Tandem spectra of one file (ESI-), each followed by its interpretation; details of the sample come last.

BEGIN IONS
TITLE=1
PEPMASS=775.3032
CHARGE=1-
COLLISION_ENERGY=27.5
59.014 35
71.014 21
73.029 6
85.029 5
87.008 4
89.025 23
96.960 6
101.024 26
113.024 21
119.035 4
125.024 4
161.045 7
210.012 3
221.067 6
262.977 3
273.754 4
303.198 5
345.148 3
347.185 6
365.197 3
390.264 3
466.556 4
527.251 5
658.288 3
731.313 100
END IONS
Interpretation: C35H51O19-; most likely C35H52O19 as [M-H]-. No structure assigned.
Peaks: 731.313: C34H51O17-; 527.251: C26H39O11-; 221.067: C8H13O7-; 161.045: C6H9O5-; 119.035: C4H7O4-; 113.024: C5H5O3-; 101.024: C4H5O3-; 89.025: C3H5O3-; 85.029: C4H5O2-; 73.029: C3H5O2-; 71.014: C3H3O2-; 59.014: C2H3O2-

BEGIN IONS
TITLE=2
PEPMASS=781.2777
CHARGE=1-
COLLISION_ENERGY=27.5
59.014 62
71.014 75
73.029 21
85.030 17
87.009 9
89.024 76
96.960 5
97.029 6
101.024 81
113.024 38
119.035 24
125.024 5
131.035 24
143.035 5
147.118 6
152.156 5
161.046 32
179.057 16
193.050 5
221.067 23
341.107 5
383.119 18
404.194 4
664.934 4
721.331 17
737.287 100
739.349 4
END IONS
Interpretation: Composition C33H49O21-; not identified further.
Peaks: 737.287: C32H49O19-; 383.119: C14H23O12-; 221.067: C8H13O7-; 193.050: C10H9O4-; 179.057: C6H11O6-; 161.046: C6H9O5-; 147.118: C11H15-; 143.035: C6H7O4-; 131.035: C5H7O4-; 125.024: C6H5O3-; 119.035: C4H7O4-; 113.024: C5H5O3-; 101.024: C4H5O3-; 97.029: C5H5O2-; 89.024: C3H5O3-; 87.009: C3H3O3-; 85.030: C4H5O2-; 73.029: C3H5O2-; 71.014: C3H3O2-; 59.014: C2H3O2-

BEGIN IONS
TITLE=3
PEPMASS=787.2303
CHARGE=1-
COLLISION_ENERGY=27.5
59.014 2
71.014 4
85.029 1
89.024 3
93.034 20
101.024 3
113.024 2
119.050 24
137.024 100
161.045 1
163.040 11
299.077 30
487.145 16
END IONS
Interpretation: Composition C34H43O21-; not identified further.
Peaks: 487.145: C21H27O13-; 299.077: C13H15O8-; 163.040: C9H7O3-; 137.024: C7H5O3-; 119.050: C8H7O-; 93.034: C6H5O-

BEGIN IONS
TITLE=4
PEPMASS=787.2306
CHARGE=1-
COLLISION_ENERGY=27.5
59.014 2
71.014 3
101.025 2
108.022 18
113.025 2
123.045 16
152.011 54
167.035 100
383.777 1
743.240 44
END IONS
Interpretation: C34H43O21-; most likely C34H44O21 as [M-H]-. No structure assigned. Likely class: Tannins.
Peaks: 743.240: C33H43O19-; 167.035: C8H7O4-; 152.011: C7H4O4-•; 123.045: C7H7O2-; 108.022: C6H4O2-•

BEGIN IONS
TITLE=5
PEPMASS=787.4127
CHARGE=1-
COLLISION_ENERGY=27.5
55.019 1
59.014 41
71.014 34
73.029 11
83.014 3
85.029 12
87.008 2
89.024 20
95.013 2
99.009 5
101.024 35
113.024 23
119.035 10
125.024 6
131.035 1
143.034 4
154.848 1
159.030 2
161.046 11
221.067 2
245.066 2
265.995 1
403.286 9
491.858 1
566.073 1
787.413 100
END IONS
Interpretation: Composition C39H63O16-; not identified further.
Peaks: 787.413: precursor; 403.286: C25H39O4-; 161.046: C6H9O5-; 159.030: C6H7O5-; 125.024: C6H5O3-; 119.035: C4H7O4-; 113.024: C5H5O3-; 101.024: C4H5O3-; 99.009: C4H3O3-; 95.013: C5H3O2-; 89.024: C3H5O3-; 87.008: C3H3O3-; 85.029: C4H5O2-; 83.014: C4H3O2-; 73.029: C3H5O2-; 71.014: C3H3O2-; 59.014: C2H3O2-

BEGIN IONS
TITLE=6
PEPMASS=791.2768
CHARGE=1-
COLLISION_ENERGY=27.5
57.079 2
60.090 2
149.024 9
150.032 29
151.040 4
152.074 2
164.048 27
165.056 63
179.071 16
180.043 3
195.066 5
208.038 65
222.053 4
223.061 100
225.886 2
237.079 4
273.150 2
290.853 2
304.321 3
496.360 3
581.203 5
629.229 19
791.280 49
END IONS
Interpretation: C38H47O18-; most likely C38H48O18 as [M-H]-. No structure assigned.
Peaks: 791.280: precursor; 581.203: C31H33O11-; 223.061: C11H11O5-; 208.038: C10H8O5-•; 195.066: C10H11O4-; 179.071: C10H11O3-; 165.056: C9H9O3-; 164.048: C9H8O3-•; 151.040: C8H7O3-; 150.032: C8H6O3-•; 149.024: C8H5O3-

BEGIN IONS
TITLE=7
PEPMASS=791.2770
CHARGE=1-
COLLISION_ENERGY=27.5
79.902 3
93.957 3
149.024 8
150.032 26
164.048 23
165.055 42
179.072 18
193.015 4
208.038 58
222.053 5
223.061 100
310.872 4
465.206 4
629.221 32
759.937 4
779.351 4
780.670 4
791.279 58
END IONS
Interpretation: C38H47O18-; most likely C38H48O18 as [M-H]-. No structure assigned.
Peaks: 791.279: precursor; 223.061: C11H11O5-; 208.038: C10H8O5-•; 193.015: C9H5O5-; 179.072: C10H11O3-; 165.055: C9H9O3-; 164.048: C9H8O3-•; 150.032: C8H6O3-•; 149.024: C8H5O3-

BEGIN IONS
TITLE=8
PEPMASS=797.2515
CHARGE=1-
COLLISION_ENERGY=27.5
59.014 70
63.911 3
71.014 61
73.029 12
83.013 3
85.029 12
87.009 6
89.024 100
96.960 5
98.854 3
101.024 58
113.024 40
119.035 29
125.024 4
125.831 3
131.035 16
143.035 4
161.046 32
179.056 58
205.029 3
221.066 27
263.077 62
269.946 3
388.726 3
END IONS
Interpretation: Composition C36H45O20-; not identified further.
Peaks: 263.077: C10H15O8-; 221.066: C8H13O7-; 179.056: C6H11O6-; 161.046: C6H9O5-; 143.035: C6H7O4-; 131.035: C5H7O4-; 125.024: C6H5O3-; 119.035: C4H7O4-; 113.024: C5H5O3-; 101.024: C4H5O3-; 89.024: C3H5O3-; 87.009: C3H3O3-; 85.029: C4H5O2-; 73.029: C3H5O2-; 71.014: C3H3O2-; 59.014: C2H3O2-

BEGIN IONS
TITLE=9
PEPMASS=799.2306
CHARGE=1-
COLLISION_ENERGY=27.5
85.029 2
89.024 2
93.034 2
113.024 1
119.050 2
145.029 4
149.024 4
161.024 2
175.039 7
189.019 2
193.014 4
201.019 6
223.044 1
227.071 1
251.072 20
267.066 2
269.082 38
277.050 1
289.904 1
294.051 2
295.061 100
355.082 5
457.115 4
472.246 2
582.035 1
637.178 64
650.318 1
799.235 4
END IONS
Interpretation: C35H43O21-; most likely C35H44O21 as [M-H]-. No structure assigned.
Peaks: 799.235: precursor; 637.178: C29H33O16-; 355.082: C19H15O7-; 295.061: C17H11O5-; 269.082: C16H13O4-; 251.072: C16H11O3-; 193.014: C9H5O5-; 149.024: C8H5O3-; 145.029: C9H5O2-

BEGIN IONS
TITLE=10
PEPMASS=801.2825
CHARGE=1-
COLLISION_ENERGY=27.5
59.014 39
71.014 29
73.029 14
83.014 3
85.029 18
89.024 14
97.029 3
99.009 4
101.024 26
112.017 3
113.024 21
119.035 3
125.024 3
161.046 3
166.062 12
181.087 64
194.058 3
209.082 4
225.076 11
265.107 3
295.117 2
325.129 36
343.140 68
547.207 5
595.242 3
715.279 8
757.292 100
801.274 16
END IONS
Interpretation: C36H49O20-; most likely C36H50O20 as [M-H]-. No structure assigned.
Peaks: 757.292: C35H49O18-; 343.140: C16H23O8-; 325.129: C16H21O7-; 225.076: C11H13O5-; 181.087: C10H13O3-; 113.024: C5H5O3-; 101.024: C4H5O3-; 89.024: C3H5O3-; 85.029: C4H5O2-; 73.029: C3H5O2-; 71.014: C3H3O2-; 59.014: C2H3O2-

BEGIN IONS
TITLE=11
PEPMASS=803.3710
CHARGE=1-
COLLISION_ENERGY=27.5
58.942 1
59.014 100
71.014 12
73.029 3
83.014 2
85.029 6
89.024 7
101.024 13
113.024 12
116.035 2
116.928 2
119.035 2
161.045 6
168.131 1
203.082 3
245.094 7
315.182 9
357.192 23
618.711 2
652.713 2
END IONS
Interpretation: Composition C38H59O18-; not identified further.
Peaks: 357.192: C18H29O7-; 315.182: C16H27O6-; 161.045: C6H9O5-; 113.024: C5H5O3-; 101.024: C4H5O3-; 89.024: C3H5O3-; 85.029: C4H5O2-; 71.014: C3H3O2-; 59.014: C2H3O2-

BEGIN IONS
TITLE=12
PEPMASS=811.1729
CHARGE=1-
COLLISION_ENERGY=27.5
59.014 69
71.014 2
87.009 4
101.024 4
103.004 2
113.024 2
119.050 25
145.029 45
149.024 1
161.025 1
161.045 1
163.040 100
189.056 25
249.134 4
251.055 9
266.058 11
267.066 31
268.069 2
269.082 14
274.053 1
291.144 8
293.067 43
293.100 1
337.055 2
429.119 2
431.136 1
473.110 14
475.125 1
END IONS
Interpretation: Composition C38H35O20-; not identified further.
Peaks: 473.110: C23H21O11-; 293.067: C14H13O7-; 269.082: C16H13O4-; 267.066: C16H11O4-; 266.058: C16H10O4-•; 249.134: C11H21O6-; 189.056: C11H9O3-; 163.040: C9H7O3-; 145.029: C9H5O2-; 119.050: C8H7O-; 87.009: C3H3O3-; 59.014: C2H3O2-

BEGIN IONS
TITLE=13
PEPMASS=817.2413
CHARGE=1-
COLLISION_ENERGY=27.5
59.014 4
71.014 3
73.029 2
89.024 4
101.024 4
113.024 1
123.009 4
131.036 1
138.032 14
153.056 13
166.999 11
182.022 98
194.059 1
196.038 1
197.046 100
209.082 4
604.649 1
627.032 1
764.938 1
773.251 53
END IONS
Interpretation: C35H45O22-; most likely C35H46O22 as [M-H]-. No structure assigned.
Peaks: 773.251: C34H45O20-; 197.046: C9H9O5-; 182.022: C8H6O5-•; 153.056: C8H9O3-; 138.032: C7H6O3-•; 101.024: C4H5O3-; 59.014: C2H3O2-

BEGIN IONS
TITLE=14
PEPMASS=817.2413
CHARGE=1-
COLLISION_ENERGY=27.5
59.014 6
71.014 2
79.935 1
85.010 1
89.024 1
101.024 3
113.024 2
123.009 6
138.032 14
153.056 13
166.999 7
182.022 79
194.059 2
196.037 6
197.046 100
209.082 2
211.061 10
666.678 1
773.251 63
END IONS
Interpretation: C35H45O22-; most likely C35H46O22 as [M-H]-. No structure assigned. Likely class: Tannins.
Peaks: 773.251: C34H45O20-; 211.061: C10H11O5-; 197.046: C9H9O5-; 182.022: C8H6O5-•; 153.056: C8H9O3-; 138.032: C7H6O3-•; 59.014: C2H3O2-

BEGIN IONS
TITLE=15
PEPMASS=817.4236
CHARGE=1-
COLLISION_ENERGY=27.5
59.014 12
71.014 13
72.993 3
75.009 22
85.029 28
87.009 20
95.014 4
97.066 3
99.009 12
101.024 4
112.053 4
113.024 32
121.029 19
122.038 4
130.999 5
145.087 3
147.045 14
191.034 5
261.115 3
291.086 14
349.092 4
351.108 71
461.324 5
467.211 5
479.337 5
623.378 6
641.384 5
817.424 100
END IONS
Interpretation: C40H65O17-; most likely C40H66O17 as [M-H]-. No structure assigned.
Peaks: 817.424: precursor; 479.337: C28H47O6-; 351.108: C17H19O8-; 191.034: C10H7O4-; 147.045: C9H7O2-; 145.087: C7H13O3-; 130.999: C4H3O5-; 121.029: C7H5O2-; 113.024: C5H5O3-; 101.024: C4H5O3-; 99.009: C4H3O3-; 97.066: C6H9O-; 95.014: C5H3O2-; 87.009: C3H3O3-; 85.029: C4H5O2-; 75.009: C2H3O3-; 72.993: C2HO3-; 71.014: C3H3O2-; 59.014: C2H3O2-

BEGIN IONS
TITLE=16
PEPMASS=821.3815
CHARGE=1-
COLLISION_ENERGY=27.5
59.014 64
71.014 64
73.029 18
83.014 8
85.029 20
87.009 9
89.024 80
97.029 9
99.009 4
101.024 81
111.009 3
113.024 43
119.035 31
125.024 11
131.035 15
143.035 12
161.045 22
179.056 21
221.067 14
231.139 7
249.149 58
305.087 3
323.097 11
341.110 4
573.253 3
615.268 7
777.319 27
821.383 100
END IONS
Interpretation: C38H61O19-; most likely C38H62O19 as [M-H]-. No structure assigned. Likely class: Prenol lipids.
Peaks: 821.383: precursor; 777.319: C35H53O19-; 615.268: C29H43O14-; 341.110: C12H21O11-; 249.149: C15H21O3-; 231.139: C15H19O2-; 221.067: C8H13O7-; 179.056: C6H11O6-; 161.045: C6H9O5-; 143.035: C6H7O4-; 131.035: C5H7O4-; 125.024: C6H5O3-; 119.035: C4H7O4-; 113.024: C5H5O3-; 101.024: C4H5O3-; 99.009: C4H3O3-; 97.029: C5H5O2-; 89.024: C3H5O3-; 87.009: C3H3O3-; 85.029: C4H5O2-; 83.014: C4H3O2-; 73.029: C3H5O2-; 71.014: C3H3O2-; 59.014: C2H3O2-

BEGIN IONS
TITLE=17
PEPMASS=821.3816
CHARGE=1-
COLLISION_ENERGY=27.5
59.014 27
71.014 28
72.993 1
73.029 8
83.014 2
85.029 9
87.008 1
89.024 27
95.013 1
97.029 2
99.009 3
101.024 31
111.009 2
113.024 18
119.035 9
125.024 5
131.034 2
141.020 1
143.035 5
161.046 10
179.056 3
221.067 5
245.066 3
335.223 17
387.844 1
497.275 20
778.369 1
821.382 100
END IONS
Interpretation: C38H61O19-; most likely C38H62O19 as [M-H]-. No structure assigned. Likely class: Prenol lipids.
Peaks: 821.382: precursor; 497.275: C26H41O9-; 335.223: C20H31O4-; 221.067: C8H13O7-; 179.056: C6H11O6-; 161.046: C6H9O5-; 143.035: C6H7O4-; 131.034: C5H7O4-; 125.024: C6H5O3-; 119.035: C4H7O4-; 113.024: C5H5O3-; 111.009: C5H3O3-; 101.024: C4H5O3-; 99.009: C4H3O3-; 97.029: C5H5O2-; 89.024: C3H5O3-; 87.008: C3H3O3-; 85.029: C4H5O2-; 83.014: C4H3O2-; 73.029: C3H5O2-; 72.993: C2HO3-; 71.014: C3H3O2-; 59.014: C2H3O2-

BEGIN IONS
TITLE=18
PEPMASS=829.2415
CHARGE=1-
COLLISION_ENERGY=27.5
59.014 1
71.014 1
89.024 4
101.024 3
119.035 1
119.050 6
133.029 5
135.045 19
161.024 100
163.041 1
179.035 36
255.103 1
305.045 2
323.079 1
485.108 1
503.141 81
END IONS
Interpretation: Composition C36H45O22-; not identified further.
Peaks: 503.141: C21H27O14-; 179.035: C9H7O4-; 161.024: C9H5O3-; 135.045: C8H7O2-; 133.029: C8H5O2-; 119.050: C8H7O-; 89.024: C3H5O3-

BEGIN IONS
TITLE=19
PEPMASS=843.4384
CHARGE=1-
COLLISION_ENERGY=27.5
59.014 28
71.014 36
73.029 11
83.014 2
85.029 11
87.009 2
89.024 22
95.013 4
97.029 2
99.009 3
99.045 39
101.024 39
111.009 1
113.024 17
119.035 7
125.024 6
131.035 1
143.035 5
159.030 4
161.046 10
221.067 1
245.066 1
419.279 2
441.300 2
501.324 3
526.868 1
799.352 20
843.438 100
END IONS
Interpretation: Composition C42H67O17-; not identified further.
Peaks: 843.438: precursor; 501.324: C30H45O6-; 161.046: C6H9O5-; 159.030: C6H7O5-; 143.035: C6H7O4-; 125.024: C6H5O3-; 119.035: C4H7O4-; 113.024: C5H5O3-; 101.024: C4H5O3-; 99.045: C5H7O2-; 99.009: C4H3O3-; 97.029: C5H5O2-; 95.013: C5H3O2-; 89.024: C3H5O3-; 87.009: C3H3O3-; 85.029: C4H5O2-; 83.014: C4H3O2-; 73.029: C3H5O2-; 71.014: C3H3O2-; 59.014: C2H3O2-

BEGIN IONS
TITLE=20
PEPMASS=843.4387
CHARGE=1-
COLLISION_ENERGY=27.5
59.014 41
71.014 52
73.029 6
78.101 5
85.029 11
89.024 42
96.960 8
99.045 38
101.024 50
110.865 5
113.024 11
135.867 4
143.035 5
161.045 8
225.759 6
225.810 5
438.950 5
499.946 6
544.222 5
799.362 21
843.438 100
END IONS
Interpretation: Composition C42H67O17-; not identified further. Likely class: Steroids and steroid derivatives.
Peaks: 843.438: precursor; 161.045: C6H9O5-; 143.035: C6H7O4-; 113.024: C5H5O3-; 101.024: C4H5O3-; 99.045: C5H7O2-; 89.024: C3H5O3-; 85.029: C4H5O2-; 73.029: C3H5O2-; 71.014: C3H3O2-; 59.014: C2H3O2-

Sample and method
Source given for the study: Selaginella moellendorffii
Mass spectrometer: Q Exactive
Dataset: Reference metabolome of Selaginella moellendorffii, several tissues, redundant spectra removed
